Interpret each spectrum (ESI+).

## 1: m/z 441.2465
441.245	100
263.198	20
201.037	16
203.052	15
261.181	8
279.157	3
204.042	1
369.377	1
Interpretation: Assigned ions: 263.198 C15H28NaO2+, 261.181 C15H26NaO2+, 203.052 C6H12NaO6+, 201.037 C6H10NaO6+. C21H38NaO8+; most likely C21H38O8 as [M+Na]+. No structure assigned. Retention 2.8 min.

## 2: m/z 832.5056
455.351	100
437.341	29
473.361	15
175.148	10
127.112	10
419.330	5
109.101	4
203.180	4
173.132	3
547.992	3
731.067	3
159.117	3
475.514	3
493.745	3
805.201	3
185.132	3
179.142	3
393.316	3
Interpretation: C42H74NO15+; most likely C42H70O15 as [M+NH4]+. No structure assigned. Likely class: Steroids and steroid derivatives. Retention 2.8 min.

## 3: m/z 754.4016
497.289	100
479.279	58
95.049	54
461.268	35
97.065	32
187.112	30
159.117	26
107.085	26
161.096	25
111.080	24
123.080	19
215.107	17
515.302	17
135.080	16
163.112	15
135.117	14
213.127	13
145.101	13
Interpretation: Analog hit: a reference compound | CC(=O)OC(C)(C)C=CC(=O)C(C)(O)C1C(O)CC2(C)C3CC=C4C(C=C(OC5OC(CO)C(O)C(O)C5O)C(=O)C4(C)C)C3(C)C(=O)CC12C | [M+NH4]+ | delta +18.0106 | +H2O. Ion formula C38H60NO14+. The link is tentative. Retention 2.8 min.

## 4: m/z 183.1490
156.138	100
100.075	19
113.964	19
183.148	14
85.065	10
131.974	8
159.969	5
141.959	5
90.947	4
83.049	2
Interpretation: C10H19N2O+; most likely C10H18N2O as [M+H]+. No structure assigned. Retention 2.8 min.

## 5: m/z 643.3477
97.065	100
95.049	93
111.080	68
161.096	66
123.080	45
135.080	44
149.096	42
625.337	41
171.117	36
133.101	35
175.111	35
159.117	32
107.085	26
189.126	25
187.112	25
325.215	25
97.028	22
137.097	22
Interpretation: Fragment formulas: 161.096 C11H13O+, 135.080 C9H11O+, 123.080 C8H11O+, 111.080 C7H11O+, 97.065 C6H9O+, 95.049 C6H7O+. The ion is C36H51O10+. Likely class: Steroids and steroid derivatives. Retention 2.9 min.

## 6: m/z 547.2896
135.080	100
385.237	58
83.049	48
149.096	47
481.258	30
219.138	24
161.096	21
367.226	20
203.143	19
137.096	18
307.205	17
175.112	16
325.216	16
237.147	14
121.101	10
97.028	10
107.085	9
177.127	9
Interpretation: The ion is C30H43O9+. Likely class: Steroids and steroid derivatives. Retention 2.9 min.

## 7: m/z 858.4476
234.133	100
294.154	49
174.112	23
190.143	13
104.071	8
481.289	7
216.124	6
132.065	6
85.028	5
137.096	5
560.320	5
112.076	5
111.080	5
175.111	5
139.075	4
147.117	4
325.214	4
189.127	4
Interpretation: The ion is C42H68NO17+. Likely class: Steroids and steroid derivatives. Retention 2.9 min.

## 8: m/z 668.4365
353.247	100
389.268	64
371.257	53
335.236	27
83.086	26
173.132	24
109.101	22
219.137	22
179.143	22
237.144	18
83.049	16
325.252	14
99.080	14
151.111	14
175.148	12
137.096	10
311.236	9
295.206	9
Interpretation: C36H62NO10+; most likely C36H58O10 as [M+NH4]+. No structure assigned. Likely class: Steroids and steroid derivatives. Retention 3.0 min.

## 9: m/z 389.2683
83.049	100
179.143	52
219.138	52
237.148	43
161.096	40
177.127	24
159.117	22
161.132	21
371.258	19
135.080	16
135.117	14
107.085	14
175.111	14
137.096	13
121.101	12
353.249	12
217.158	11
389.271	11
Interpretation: The ion is C24H37O4+. May be an in-source fragment of scan 8. Retention 3.0 min.

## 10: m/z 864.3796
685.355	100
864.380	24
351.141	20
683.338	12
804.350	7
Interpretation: Unassigned. Retention 3.0 min.

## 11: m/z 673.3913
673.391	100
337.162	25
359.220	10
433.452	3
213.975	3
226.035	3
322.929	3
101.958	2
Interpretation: C36H58NaO10+; most likely C36H58O10 as [M+Na]+. No structure assigned. Likely class: Steroids and steroid derivatives. Retention 3.0 min.

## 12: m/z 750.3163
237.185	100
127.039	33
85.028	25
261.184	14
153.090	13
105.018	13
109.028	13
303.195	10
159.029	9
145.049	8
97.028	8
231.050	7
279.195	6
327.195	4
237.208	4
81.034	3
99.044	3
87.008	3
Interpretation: Assigned ions: 261.184 C17H25O2+, 237.185 C15H25O2+, 127.039 C6H7O3+, 85.028 C4H5O2+. C33H52NO18+; most likely C33H48O18 as [M+NH4]+. No structure assigned. Retention 3.1 min.

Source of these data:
Sample origin: Cucumis melo
Acquired on: Q Exactive
Time: 5 days after seed treatment
Root section: inicio
Extract: methanol
Treatment: Bacillus subtilis pks mutant
Material: radicle section (root)
Project: Roots metabolome analysis bacteria
Tags: roots, muskmelon, bacillus subtilis, pgp
